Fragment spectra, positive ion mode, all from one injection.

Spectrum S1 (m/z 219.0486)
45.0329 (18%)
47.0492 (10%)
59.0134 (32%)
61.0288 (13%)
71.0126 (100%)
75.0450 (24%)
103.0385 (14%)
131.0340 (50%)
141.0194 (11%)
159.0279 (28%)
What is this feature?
Ion C8H11O7+, likely [M+H]+ of C8H10O7; structure open. Observed at 2.3 min.
Possible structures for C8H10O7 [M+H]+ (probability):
  0.07 dimethyl (2S,3S)-3-hydroxy-5-oxooxolane-2,3-dicarboxylate, COC(=O)C1OC(=O)CC1(O)C(=O)OC (in silico)
  0.03 COC(=O)C(O)C1OC(=O)C(OC)=C1O (in silico)
  0.90 something else
Fragment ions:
  m/z 45.0329 C2H5O+
  m/z 47.0492 C2H7O+
  m/z 59.0134 C2H3O2+
  m/z 61.0288 C2H5O2+
  m/z 71.0126 C3H3O2+
  m/z 103.0385 C4H7O3+
  m/z 131.0340 C5H7O4+ (loss of C3H4O3)
  m/z 159.0279 C6H7O5+ (loss of C2H4O2)

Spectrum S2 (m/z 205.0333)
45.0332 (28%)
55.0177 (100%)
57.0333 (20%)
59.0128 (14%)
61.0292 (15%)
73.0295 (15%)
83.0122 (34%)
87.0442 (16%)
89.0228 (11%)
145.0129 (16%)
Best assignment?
The ion is C7H9O7+. Observed at 2.3 min.
Fragment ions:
  m/z 45.0332 C2H5O+
  m/z 55.0177 C3H3O+
  m/z 57.0333 C3H5O+
  m/z 59.0128 C2H3O2+
  m/z 61.0292 C2H5O2+
  m/z 83.0122 C4H3O2+
  m/z 87.0442 C4H7O2+
  m/z 89.0228 C3H5O3+
  m/z 145.0129 C5H5O5+ (loss of C2H4O2)

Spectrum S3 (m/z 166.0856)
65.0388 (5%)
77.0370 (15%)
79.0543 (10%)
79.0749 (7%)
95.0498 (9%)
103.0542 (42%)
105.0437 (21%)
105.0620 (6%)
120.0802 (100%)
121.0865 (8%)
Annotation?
Ion C9H12NO2+, likely [M+H]+ of C9H11NO2; structure open. Observed at 2.8 min.
Possible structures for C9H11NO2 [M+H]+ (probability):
  0.19 Phenylalanine, NC(Cc1ccccc1)C(=O)O
  0.04 2-(3-aminophenyl)propanoic Acid, CC(C(=O)O)c1cccc(N)c1
  0.77 something else
Fragment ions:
  m/z 65.0388 C5H5+
  m/z 79.0543 C6H7+ (loss of C3H5NO2)
  m/z 95.0498 C6H7O+ (loss of C3H5NO)
  m/z 103.0542 C8H7+ (loss of CH5NO2)
  m/z 120.0802 C8H10N+ (loss of CH2O2)

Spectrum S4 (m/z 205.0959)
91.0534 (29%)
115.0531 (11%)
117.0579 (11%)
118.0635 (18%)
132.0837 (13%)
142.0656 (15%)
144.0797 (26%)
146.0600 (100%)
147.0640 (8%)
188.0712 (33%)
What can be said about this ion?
Ion C11H13N2O2+, likely [M+H]+ of C11H12N2O2; structure open. Observed at 3.7 min.
Fragment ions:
  m/z 91.0534 C7H7+
  m/z 115.0531 C9H7+ (loss of C2H6N2O2)
  m/z 117.0579 C8H7N+•
  m/z 142.0656 C10H8N+ (loss of CH5NO2)
  m/z 144.0797 C10H10N+ (loss of CH3NO2)
  m/z 146.0600 C9H8NO+ (loss of C2H5NO)
  m/z 188.0712 C11H10NO2+ (loss of NH3)

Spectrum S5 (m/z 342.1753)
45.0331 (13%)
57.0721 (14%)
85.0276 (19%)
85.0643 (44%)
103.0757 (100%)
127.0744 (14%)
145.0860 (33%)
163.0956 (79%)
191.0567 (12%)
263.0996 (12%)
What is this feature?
Ion C13H28NO9+, likely [M+NH4]+ of C13H24O9; structure open. Likely class: Fatty Acyls. Observed at 4.5 min.
Fragment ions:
  m/z 45.0331 C2H5O+
  m/z 85.0276 C4H5O2+
  m/z 85.0643 C5H9O+
  m/z 103.0757 C5H11O2+
  m/z 127.0744 C7H11O2+
  m/z 145.0860 C7H13O3+
  m/z 163.0956 C7H15O4+

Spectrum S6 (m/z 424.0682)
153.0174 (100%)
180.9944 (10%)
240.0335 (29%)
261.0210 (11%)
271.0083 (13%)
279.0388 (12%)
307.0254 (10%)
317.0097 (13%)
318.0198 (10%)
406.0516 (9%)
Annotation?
The ion is C18H18NO9S+. Observed at 5.0 min.
Fragment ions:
  m/z 153.0174 C7H5O4+
  m/z 180.9944 C8H5O3S+
  m/z 261.0210 C13H9O4S+
  m/z 271.0083 C10H7O9+
  m/z 307.0254 C14H11O6S+
  m/z 317.0097 C15H9O6S+

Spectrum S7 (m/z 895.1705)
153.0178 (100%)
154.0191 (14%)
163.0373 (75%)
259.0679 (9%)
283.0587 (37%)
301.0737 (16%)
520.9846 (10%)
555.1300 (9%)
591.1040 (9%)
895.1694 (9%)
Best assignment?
Not annotated. Observed at 5.0 min.

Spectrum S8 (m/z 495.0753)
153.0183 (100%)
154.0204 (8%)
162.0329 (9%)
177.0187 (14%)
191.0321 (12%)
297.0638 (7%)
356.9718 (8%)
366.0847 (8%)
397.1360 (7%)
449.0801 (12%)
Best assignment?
The ion is C21H19O14+. Observed at 5.3 min.
Fragment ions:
  m/z 153.0183 C7H5O4+
  m/z 177.0187 C9H5O4+

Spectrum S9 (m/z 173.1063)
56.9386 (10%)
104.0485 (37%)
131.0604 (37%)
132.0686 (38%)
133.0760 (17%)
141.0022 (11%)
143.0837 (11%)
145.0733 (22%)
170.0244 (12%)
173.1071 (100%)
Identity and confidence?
The ion is C11H13N2+. Observed at 5.4 min.
Fragment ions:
  m/z 104.0485 C7H6N+ (loss of C4H7N)
  m/z 131.0604 C8H7N2+ (loss of C3H6)
  m/z 132.0686 C8H8N2+•
  m/z 133.0760 C8H9N2+ (loss of C3H4)
  m/z 173.1071 C11H13N2+ precursor

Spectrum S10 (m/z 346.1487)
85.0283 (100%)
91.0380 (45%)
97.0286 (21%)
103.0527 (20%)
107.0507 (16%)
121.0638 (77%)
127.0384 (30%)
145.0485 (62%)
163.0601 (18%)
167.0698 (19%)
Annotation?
Ion C15H24NO8+, likely [M+NH4]+ of C15H20O8; structure open. Observed at 5.5 min.
Possible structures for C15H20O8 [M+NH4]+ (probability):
  0.14 3-phenyllactyl-glucose, O=C(OC1OC(CO)C(O)C(O)C1O)C(O)Cc1ccccc1
  0.06 O=C(O)C(Cc1ccccc1)OC1OC(CO)C(O)C(O)C1O (in silico)
  0.03 O=C(O)C(COC1OC(CO)C(O)C(O)C1O)c1ccccc1
  0.77 something else
Fragment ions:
  m/z 85.0283 C4H5O2+
  m/z 91.0380 C3H7O3+
  m/z 97.0286 C5H5O2+
  m/z 121.0638 C8H9O+
  m/z 127.0384 C6H7O3+
  m/z 145.0485 C6H9O4+
  m/z 163.0601 C6H11O5+
  m/z 167.0698 C9H11O3+

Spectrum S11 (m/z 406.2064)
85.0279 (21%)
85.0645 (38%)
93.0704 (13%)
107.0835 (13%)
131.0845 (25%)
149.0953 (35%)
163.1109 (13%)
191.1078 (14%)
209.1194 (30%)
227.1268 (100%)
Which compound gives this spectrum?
The ion is C18H32NO9+. Observed at 5.5 min.
Fragment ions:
  m/z 85.0279 C4H5O2+
  m/z 85.0645 C5H9O+
  m/z 93.0704 C7H9+
  m/z 131.0845 C10H11+
  m/z 149.0953 C10H13O+
  m/z 163.1109 C11H15O+
  m/z 209.1194 C15H15N+•
  m/z 227.1268 C12H19O4+

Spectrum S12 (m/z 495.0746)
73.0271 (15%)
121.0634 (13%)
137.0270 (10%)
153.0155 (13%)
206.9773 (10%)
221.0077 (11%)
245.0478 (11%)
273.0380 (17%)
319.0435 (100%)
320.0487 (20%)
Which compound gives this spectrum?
The ion is C21H19O14+. Likely class: Flavonoids. Observed at 5.8 min.
Fragment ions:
  m/z 206.9773 C5H3O9+
  m/z 273.0380 C14H9O6+
  m/z 319.0435 C15H11O8+

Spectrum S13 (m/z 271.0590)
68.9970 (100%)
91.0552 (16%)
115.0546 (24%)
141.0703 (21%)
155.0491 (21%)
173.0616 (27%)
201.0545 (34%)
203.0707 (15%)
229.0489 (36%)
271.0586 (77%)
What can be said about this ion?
The ion is C15H11O5+. Observed at 6.7 min.
Fragment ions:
  m/z 68.9970 C3HO2+
  m/z 115.0546 C9H7+
  m/z 141.0703 C11H9+
  m/z 155.0491 C11H7O+
  m/z 201.0545 C12H9O3+ (loss of C3H2O2)
  m/z 229.0489 C13H9O4+ (loss of C2H2O)
  m/z 271.0586 C15H11O5+ precursor

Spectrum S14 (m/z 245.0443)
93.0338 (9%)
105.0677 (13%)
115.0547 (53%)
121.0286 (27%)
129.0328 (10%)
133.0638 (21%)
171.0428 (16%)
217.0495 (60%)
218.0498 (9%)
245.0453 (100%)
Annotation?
The ion is C13H9O5+. May be an in-source fragment. Observed at 6.8 min.
Fragment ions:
  m/z 93.0338 C6H5O+
  m/z 115.0547 C9H7+
  m/z 121.0286 C7H5O2+
  m/z 129.0328 C9H5O+
  m/z 171.0428 C11H7O2+ (loss of C2H2O3)
  m/z 217.0495 C12H9O4+ (loss of CO)
  m/z 245.0453 C13H9O5+ precursor

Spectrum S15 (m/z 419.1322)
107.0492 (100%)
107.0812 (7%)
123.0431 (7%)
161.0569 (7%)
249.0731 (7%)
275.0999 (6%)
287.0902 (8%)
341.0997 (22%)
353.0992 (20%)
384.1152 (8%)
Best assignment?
The ion is C21H23O9+. Observed at 7.5 min.
Fragment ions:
  m/z 107.0492 C7H7O+
  m/z 123.0431 C7H7O2+
  m/z 287.0902 C16H15O5+

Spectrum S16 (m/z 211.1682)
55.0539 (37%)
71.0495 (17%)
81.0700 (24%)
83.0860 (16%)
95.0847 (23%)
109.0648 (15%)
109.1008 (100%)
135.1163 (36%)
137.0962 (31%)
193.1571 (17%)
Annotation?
The ion is C13H23O2+. Observed at 8.1 min.
Fragment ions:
  m/z 55.0539 C4H7+
  m/z 71.0495 C4H7O+
  m/z 81.0700 C6H9+
  m/z 83.0860 C6H11+
  m/z 95.0847 C7H11+
  m/z 109.0648 C7H9O+
  m/z 109.1008 C8H13+
  m/z 135.1163 C10H15+ (loss of C3H8O2)
  m/z 137.0962 C9H13O+ (loss of C4H10O)

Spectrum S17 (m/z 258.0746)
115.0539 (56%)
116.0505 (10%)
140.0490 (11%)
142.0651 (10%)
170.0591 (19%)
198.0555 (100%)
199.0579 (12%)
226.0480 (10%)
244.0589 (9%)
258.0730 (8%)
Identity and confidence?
Ion C14H12NO4+, likely [M+H]+ of C14H11NO4; structure open. Observed at 11.9 min.
Fragment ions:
  m/z 115.0539 C9H7+
  m/z 140.0490 C10H6N+
  m/z 142.0651 C10H8N+
  m/z 170.0591 C11H8NO+ (loss of C3H4O3)
  m/z 198.0555 C12H8NO2+ (loss of C2H4O2)
  m/z 258.0730 C14H12NO4+ precursor

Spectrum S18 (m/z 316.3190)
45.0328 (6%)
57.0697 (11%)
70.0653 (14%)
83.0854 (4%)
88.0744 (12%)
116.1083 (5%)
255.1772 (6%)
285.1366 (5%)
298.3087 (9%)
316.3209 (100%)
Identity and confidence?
Ion C19H42NO2+, likely [M+H]+ of C19H41NO2; structure open. Observed at 15.0 min.
Possible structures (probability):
  0.35 2-[2-hydroxyethyl(pentadecyl)amino]ethanol, CCCCCCCCCCCCCCCN(CCO)CCO as [M+H]+
  0.06 FA 19:0, CCCCCCCCCCCCCCCCCCC(=O)O as [M+NH4]+
  0.06 Methyl stearate, CCCCCCCCCCCCCCCCCC(=O)OC as [M+NH4]+
  0.53 something else
Fragment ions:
  m/z 45.0328 C2H5O+
  m/z 57.0697 C4H9+
  m/z 70.0653 C4H8N+
  m/z 83.0854 C6H11+
  m/z 298.3087 C19H40NO+ (loss of H2O)
  m/z 316.3209 C19H42NO2+ precursor

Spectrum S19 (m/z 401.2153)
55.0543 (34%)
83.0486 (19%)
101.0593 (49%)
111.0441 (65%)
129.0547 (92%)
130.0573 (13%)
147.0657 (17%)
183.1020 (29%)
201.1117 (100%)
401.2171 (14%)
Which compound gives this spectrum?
The ion is C20H33O8+. Likely class: Carboxylic acids and derivatives. Observed at 15.8 min.
Fragment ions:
  m/z 55.0543 C4H7+
  m/z 83.0486 C5H7O+
  m/z 101.0593 C5H9O2+
  m/z 111.0441 C6H7O2+
  m/z 129.0547 C6H9O3+
  m/z 147.0657 C6H11O4+
  m/z 183.1020 C10H15O3+
  m/z 201.1117 C10H17O4+
  m/z 401.2171 C20H33O8+ precursor

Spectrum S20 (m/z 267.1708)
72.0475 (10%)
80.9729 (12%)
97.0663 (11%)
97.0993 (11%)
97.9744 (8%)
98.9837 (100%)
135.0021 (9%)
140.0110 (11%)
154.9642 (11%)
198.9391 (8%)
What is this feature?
Ion C12H28O4P+, likely [M+H]+ of C12H27O4P; structure open. Likely class: Organic phosphoric acids and derivatives. Observed at 18.6 min.
Possible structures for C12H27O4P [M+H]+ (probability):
  0.30 Tributyl phosphate, CCCCOP(=O)(OCCCC)OCCCC
  0.11 Triisobutyl phosphate, CC(C)COP(=O)(OCC(C)C)OCC(C)C
  0.59 something else
Fragment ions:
  m/z 80.9729 H2O3P+
  m/z 98.9837 H4O4P+

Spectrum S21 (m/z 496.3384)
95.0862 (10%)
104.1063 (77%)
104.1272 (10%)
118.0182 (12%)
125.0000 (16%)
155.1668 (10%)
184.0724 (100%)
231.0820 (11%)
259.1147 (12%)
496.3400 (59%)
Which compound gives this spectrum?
Lipid: LPC 16:0 (C24H50NO7P, [M+H]+). The spectrum gives chain length, not branching or attachment site. Observed at 19.5 min.
Fragment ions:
  m/z 95.0862 C7H11+
  m/z 104.1063 C5H14NO+
  m/z 125.0000 C2H6O4P+
  m/z 184.0724 C5H15NO4P+
  m/z 496.3400 C24H51NO7P+ precursor

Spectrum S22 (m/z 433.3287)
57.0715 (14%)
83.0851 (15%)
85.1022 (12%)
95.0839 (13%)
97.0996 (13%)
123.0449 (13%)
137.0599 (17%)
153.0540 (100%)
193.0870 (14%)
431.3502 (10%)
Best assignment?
The ion is C27H45O4+. Observed at 24.7 min.
Fragment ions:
  m/z 83.0851 C6H11+
  m/z 137.0599 C8H9O2+
  m/z 153.0540 C8H9O3+

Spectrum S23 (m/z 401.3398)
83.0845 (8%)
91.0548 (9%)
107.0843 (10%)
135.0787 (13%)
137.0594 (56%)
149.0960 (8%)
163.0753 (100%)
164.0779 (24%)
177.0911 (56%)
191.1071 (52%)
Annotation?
The ion is C27H45O2+. Observed at 25.7 min.
Fragment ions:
  m/z 83.0845 C6H11+
  m/z 91.0548 C7H7+
  m/z 107.0843 C8H11+
  m/z 137.0594 C8H9O2+
  m/z 149.0960 C10H13O+
  m/z 163.0753 C10H11O2+
  m/z 177.0911 C11H13O2+
  m/z 191.1071 C12H15O2+

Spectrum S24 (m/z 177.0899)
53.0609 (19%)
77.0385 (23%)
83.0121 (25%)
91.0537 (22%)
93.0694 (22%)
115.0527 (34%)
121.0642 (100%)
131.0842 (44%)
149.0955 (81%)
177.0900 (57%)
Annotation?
The ion is C11H13O2+. Observed at 25.7 min.
Possible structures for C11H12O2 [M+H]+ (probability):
  0.13 3-(4-methoxyphenyl)-2-methylprop-2-enal, COc1ccc(C=C(C)C=O)cc1
  0.12 6-Methoxy-1-tetralone, COc1ccc2c(c1)CCCC2=O
  0.08 7-Methoxy-3,4-dihydro-1(2H)-naphthalenone, COc1ccc2c(c1)C(=O)CCC2
  0.67 something else
Fragment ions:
  m/z 77.0385 C6H5+
  m/z 83.0121 C4H3O2+ (loss of C7H10)
  m/z 91.0537 C7H7+ (loss of C4H6O2)
  m/z 93.0694 C7H9+ (loss of C4H4O2)
  m/z 121.0642 C8H9O+ (loss of C3H4O)
  m/z 149.0955 C10H13O+ (loss of CO)
  m/z 177.0900 C11H13O2+ precursor

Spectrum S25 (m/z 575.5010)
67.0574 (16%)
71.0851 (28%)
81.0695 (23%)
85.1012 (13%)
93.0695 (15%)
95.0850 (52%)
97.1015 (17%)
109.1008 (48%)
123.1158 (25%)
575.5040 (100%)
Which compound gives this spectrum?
The ion is C37H67O4+. Observed at 26.0 min.
Fragment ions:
  m/z 71.0851 C5H11+
  m/z 81.0695 C6H9+
  m/z 85.1012 C6H13+
  m/z 93.0695 C7H9+
  m/z 95.0850 C7H11+
  m/z 97.1015 C7H13+
  m/z 109.1008 C8H13+
  m/z 123.1158 C9H15+
  m/z 575.5040 C37H67O4+ precursor

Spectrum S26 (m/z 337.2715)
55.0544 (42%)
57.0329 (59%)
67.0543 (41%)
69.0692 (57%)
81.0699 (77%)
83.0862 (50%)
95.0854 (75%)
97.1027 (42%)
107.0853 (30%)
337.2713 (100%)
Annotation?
The ion is C21H37O3+. Observed at 26.2 min.
Fragment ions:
  m/z 55.0544 C4H7+
  m/z 57.0329 C3H5O+
  m/z 67.0543 C5H7+
  m/z 69.0692 C5H9+
  m/z 81.0699 C6H9+
  m/z 83.0862 C6H11+
  m/z 95.0854 C7H11+
  m/z 107.0853 C8H11+
  m/z 337.2713 C21H37O3+ precursor

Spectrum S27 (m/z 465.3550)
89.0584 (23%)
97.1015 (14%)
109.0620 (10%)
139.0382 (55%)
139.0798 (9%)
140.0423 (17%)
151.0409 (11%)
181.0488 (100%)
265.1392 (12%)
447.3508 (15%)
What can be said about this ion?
The ion is C28H49O5+. Observed at 26.5 min.
Fragment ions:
  m/z 97.1015 C7H13+
  m/z 139.0382 C7H7O3+
  m/z 181.0488 C9H9O4+

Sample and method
Source: Nepenthes x ventrata
MS platform: Bruker Daltonics maXis series
Sample metadata: time: 72 h; material: leaf blade; method: concentrated injection, positive mode; extract: polar (methanol buffer); treatment: fed Drosophila melanogaster
Title: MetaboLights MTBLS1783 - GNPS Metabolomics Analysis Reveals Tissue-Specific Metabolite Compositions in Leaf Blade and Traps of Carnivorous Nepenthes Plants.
